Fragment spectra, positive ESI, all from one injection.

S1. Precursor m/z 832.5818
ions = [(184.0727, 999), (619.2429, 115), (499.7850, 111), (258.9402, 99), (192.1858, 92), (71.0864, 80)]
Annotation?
PC 40:7, C48H82NO8P, [M+H]+; phosphatidylcholine by its class-specific fragments.
Fragment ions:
184.0727 C5H15NO4P+

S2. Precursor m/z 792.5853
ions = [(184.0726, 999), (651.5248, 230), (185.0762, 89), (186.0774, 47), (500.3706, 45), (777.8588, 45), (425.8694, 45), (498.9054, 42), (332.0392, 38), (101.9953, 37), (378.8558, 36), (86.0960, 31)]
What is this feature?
[M+H]+ of PC O-38:6, C46H82NO7P (rule-based lipid annotation). Sum composition; the individual chains are not resolved.
Fragment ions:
184.0726 C5H15NO4P+

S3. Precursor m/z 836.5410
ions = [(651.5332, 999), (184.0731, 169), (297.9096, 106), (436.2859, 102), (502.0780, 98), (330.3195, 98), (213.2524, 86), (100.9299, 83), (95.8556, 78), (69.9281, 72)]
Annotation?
Fragments are those of a phosphatidylserine. Mass fits PS 40:6, C46H78NO10P, as [M+H]+.

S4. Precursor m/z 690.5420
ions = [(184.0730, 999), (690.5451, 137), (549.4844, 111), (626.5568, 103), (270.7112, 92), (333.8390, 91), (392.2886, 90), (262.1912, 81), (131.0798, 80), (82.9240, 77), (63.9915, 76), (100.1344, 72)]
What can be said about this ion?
[M+H]+ of PC O-30:1, C38H76NO7P (rule-based lipid annotation).
Fragment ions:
690.5451 C38H77NO7P+ (precursor)
549.4844 C35H65O4+
184.0730 C5H15NO4P+

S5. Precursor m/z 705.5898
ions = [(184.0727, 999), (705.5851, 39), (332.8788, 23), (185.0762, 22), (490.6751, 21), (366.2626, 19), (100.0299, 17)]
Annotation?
SM 34:0;O2, C39H81N2O6P, [M+H]+; sphingomyelin by its class-specific fragments.
Fragment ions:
705.5851 C39H82N2O6P+ (precursor)
184.0727 C5H15NO4P+

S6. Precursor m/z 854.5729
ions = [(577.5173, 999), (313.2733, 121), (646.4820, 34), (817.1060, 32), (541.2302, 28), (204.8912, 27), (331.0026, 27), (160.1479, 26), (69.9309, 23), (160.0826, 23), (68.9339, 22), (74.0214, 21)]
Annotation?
Lipid: PI 34:1 (C43H81O13P, [M+NH4]+).
Fragment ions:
577.5173 C37H69O4+
313.2733 C19H37O3+

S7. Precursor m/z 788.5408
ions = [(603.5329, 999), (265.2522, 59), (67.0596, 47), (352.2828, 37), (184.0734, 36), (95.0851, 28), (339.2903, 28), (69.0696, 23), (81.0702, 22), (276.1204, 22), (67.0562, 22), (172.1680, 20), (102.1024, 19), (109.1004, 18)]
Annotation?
PS 36:2, C42H78NO10P, [M+H]+; phosphatidylserine by its class-specific fragments. Sum composition; the individual chains are not resolved.
Fragment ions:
603.5329 C39H71O4+
265.2522 C18H33O+

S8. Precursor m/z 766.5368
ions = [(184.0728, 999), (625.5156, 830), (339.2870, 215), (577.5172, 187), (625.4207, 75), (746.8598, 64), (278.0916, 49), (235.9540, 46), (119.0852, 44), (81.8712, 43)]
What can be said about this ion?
Ion formula C43H77NO8P+; adduct and structure open. Likely class: Glycerophospholipids. Estimated probability 1.00.
Fragment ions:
625.4207 C35H62O7P+
577.5172 C37H69O4+
339.2870 C21H39O3+
184.0728 C5H15NO4P+
119.0852 C9H11+

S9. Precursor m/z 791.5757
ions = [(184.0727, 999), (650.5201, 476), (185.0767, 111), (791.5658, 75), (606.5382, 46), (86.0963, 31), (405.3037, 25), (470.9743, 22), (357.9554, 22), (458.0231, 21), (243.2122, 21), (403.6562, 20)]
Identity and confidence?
Not annotated.

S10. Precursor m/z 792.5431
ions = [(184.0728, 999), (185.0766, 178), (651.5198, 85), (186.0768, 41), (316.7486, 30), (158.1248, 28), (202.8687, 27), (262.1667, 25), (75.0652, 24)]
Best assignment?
Unknown.

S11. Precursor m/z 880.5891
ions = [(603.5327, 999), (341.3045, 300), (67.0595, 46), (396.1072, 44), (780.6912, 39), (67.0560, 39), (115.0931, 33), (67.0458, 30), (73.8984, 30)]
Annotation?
Fragments are those of a phosphatidylinositol. Mass fits PI 36:2, C45H83O13P, as [M+NH4]+.
Fragment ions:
603.5327 C39H71O4+
341.3045 C21H41O3+

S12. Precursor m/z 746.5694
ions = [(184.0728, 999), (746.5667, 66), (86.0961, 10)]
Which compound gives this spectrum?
[M+H]+ of PC 33:1, C41H80NO8P. Estimated probability 1.00.
Fragment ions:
746.5667 C41H81NO8P+ (precursor)
184.0728 C5H15NO4P+

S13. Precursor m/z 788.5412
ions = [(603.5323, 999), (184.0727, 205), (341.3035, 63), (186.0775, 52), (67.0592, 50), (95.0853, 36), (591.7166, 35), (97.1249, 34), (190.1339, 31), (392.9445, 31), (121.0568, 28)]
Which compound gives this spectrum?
Level 3: PS 36:2 | C42H78NO10P | [M+H]+.
Fragment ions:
603.5323 C39H71O4+
341.3035 C21H41O3+

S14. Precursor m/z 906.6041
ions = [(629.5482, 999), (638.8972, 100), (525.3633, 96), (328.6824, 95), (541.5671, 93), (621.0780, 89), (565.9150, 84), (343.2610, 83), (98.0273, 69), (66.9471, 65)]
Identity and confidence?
PI 38:3, C47H85O13P, [M+NH4]+; phosphatidylinositol by its class-specific fragments.
Fragment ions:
629.5482 C41H73O4+
541.5671 C39H73+
525.3633 C26H53O10+
343.2610 C23H35O2+

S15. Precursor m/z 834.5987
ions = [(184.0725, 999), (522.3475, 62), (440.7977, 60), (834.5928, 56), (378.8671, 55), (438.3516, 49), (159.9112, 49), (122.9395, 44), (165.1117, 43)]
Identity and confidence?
Lipid: PC 40:6 (C48H84NO8P, [M+H]+).
Fragment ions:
834.5928 C48H85NO8P+ (precursor)
184.0725 C5H15NO4P+
165.1117 C7H17O4+

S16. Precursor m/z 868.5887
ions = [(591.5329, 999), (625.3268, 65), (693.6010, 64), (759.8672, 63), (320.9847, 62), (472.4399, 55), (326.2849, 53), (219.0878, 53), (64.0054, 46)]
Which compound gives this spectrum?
Fragments are those of a phosphatidylinositol. Mass fits PI 35:1, C44H83O13P, as [M+NH4]+.
Fragment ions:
693.6010 C43H81O6+
591.5329 C38H71O4+
320.9847 C6H10O13P+

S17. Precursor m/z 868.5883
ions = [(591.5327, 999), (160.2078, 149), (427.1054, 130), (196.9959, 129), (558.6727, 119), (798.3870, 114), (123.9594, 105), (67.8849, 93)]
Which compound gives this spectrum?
Lipid: PI 35:1 (C44H83O13P, [M+NH4]+).
Fragment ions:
591.5327 C38H71O4+

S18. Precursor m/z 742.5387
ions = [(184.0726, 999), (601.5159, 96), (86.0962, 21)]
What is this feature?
Ion formula C41H77NO8P+; adduct and structure open. Likely class: Glycerophospholipids. Estimated probability 1.00.
Fragment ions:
601.5159 C39H69O4+
184.0726 C5H15NO4P+

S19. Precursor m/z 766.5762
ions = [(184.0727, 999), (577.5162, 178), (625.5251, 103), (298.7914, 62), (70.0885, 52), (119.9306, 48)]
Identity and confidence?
Level 3: PC O-36:5 | C44H80NO7P | [M+H]+. Sum composition; the individual chains are not resolved.
Fragment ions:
577.5162 C37H69O4+
184.0727 C5H15NO4P+

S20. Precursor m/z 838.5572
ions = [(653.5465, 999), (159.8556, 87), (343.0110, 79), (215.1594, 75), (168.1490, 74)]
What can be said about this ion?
phosphatidylserine; PS 40:5; C46H80NO10P; [M+H]+.

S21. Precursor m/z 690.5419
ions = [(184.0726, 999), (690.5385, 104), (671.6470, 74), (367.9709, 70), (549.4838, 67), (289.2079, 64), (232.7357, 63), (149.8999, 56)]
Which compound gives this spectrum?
Level 3: PC O-30:1 | C38H76NO7P | [M+H]+.
Fragment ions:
690.5385 C38H77NO7P+ (precursor)
549.4838 C35H65O4+
184.0726 C5H15NO4P+

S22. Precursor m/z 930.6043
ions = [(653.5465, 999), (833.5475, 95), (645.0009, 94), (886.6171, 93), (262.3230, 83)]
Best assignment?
phosphatidylinositol; PI 40:5; C49H85O13P; [M+NH4]+.
Fragment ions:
886.6171 C48H89NO11P+ loss of CO2
833.5475 C44H82O12P+ loss of C5H7NO

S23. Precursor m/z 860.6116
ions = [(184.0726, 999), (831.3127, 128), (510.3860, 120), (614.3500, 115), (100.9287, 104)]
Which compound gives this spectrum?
Lipid: PC 42:7 (C50H86NO8P, [M+H]+).
Fragment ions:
184.0726 C5H15NO4P+

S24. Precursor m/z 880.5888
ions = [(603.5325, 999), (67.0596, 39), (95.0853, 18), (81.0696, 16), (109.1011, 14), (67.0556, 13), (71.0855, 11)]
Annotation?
Level 3: PI 36:2 | C45H83O13P | [M+NH4]+.
Fragment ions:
603.5325 C39H71O4+

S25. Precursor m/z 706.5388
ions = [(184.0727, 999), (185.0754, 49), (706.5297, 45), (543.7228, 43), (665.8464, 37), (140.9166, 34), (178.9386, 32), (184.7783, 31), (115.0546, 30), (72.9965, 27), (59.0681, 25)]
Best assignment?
Level 3: PC 30:0 | C38H76NO8P | [M+H]+. Sum composition; the individual chains are not resolved.
Fragment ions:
706.5297 C38H77NO8P+ (precursor)
184.0727 C5H15NO4P+

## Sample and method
Sample origin: Homo sapiens
Mass spectrometer: Thermo Q Exactive Orbitrap
Material: prostate cancer cells
Genotype: THEM6 overexpression
Extract: butanol-methanol 1:1
Strain: CWR22res
Sample metadata: condition: CWR22res_T6_OE; chromatography: Reversed phase; Acquity CSH C18 (100 x 2.1mm, 1.7um)
Project: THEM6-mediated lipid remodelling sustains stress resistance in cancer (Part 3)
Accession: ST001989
